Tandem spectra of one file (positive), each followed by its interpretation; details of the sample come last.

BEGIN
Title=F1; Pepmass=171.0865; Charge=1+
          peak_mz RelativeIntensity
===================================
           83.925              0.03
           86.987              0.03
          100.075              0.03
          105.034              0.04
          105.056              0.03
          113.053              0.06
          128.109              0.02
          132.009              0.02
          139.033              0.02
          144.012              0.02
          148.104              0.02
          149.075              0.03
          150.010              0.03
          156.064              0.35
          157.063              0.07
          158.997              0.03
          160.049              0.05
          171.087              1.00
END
The ion is C6H11N4O2+. May be an in-source fragment. RT = 0.4 min.
Peak formulas, by exact mass: 171.087 = precursor | 100.075 = C5H10NO+ (CHN3O lost)

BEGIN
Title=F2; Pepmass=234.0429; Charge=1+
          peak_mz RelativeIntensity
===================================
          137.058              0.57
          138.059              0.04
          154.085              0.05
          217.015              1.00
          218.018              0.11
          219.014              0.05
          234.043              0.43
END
The ion is C8H12NO5S+. Likely class: Organic sulfuric acids and derivatives. RT = 0.4 min.
Peak formulas, by exact mass: 234.043 = precursor | 217.015 = C8H9O5S+ (NH3 lost) | 154.085 = C8H12NO2+ (SO3 lost) | 137.058 = C8H9O2+ (H3NO3S lost)

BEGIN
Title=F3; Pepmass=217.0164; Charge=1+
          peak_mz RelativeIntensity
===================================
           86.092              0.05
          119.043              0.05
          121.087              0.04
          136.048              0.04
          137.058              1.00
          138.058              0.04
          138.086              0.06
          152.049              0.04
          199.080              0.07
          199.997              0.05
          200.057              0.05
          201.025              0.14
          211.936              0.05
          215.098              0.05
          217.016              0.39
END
The ion is C8H9O5S+. Another ion of the same compound would help confirm this. RT = 0.4 min.
Peak formulas, by exact mass: 217.016 = precursor | 137.058 = C8H9O2+ (SO3 lost)

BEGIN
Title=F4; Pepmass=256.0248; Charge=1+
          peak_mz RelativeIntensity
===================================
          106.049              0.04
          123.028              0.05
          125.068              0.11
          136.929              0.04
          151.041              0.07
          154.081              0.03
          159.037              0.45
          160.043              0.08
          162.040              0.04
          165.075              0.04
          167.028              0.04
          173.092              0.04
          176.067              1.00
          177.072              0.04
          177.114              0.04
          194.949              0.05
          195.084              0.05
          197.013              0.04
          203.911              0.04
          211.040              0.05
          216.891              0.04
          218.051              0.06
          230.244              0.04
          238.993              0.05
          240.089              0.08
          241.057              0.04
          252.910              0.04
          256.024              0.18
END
C8H11NNaO5S+; most likely C8H11NO5S as [M+Na]+. No structure assigned. Likely class: Organic sulfuric acids and derivatives. Another ion of the same compound would help confirm this. RT = 0.4 min.
Peak formulas, by exact mass: 256.024 = precursor | 176.067 = C8H11NNaO2+ (SO3 lost) | 162.040 = C5H8NO5+ (C3H3NaS lost) | 151.041 = C5H11O3S+ | 123.028 = C3H7O5+ | 106.049 = C3H8NO3+

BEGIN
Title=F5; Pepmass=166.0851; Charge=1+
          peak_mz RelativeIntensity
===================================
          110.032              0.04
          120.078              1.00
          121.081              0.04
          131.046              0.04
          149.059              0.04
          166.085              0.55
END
[M+H]+ of C9H11NO2: Phenylalanine, NC(Cc1ccccc1)C(=O)O. Likely class: Carboxylic acids and derivatives. RT = 0.6 min.
Peak formulas, by exact mass: 166.085 = precursor | 120.078 = C8H10N+ phenylalanine immonium
Structure candidates for C9H11NO2 [M+H]+, most likely first: Phenylalanine, NC(Cc1ccccc1)C(=O)O 0.93 | other 0.07

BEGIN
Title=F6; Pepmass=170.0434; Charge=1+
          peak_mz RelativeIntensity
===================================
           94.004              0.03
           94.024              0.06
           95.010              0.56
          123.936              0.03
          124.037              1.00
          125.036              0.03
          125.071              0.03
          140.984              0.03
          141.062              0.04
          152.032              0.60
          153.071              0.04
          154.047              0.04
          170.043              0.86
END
[M+H]+ of C7H7NO4: N-(2-furoyl)glycine, O=C(O)CNC(=O)c1ccco1. RT = 0.8 min.
Peak formulas, by exact mass: 170.043 = precursor | 152.032 = C7H6NO3+ (H2O lost) | 124.037 = C6H6NO2+ (CH2O2 lost)
Structure candidates for C7H7NO4 [M+H]+, most likely first: N-(2-furoyl)glycine, O=C(O)CNC(=O)c1ccco1 0.98 | other 0.02

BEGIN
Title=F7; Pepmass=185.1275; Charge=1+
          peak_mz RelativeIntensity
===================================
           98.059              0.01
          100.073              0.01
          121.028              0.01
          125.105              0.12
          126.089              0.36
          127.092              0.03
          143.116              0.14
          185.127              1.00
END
The ion is C9H17N2O2+. RT = 1.2 min.
Peak formulas, by exact mass: 185.127 = precursor | 143.116 = C7H15N2O+ (C2H2O lost) | 126.089 = C7H12NO+ (C2H5NO lost)
Structure candidates for C9H16N2O2 [M+H]+, most likely first: N-[3-(2-oxopyrrolidin-1-yl)propyl]acetamide, CC(=O)NCCCN1CCCC1=O 0.46 | other 0.54

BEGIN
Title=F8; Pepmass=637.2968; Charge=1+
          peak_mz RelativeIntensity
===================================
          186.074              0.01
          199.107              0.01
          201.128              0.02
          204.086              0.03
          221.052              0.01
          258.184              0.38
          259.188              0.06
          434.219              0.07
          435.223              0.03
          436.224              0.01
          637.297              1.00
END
C31H45N2O12+; most likely C31H44N2O12 as [M+H]+. No structure assigned. Likely class: Morphinans. RT = 2.2 min.
Peak formulas, by exact mass: 637.297 = precursor | 258.184 = C17H24NO+ | 204.086 = C8H14NO5+ | 201.128 = C14H17O+

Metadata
Source: Homo sapiens
Instrument: maXis
Study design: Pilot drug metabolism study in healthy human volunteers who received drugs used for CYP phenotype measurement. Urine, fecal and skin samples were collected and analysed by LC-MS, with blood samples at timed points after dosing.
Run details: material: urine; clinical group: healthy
Title: DrugMetabolism
Repository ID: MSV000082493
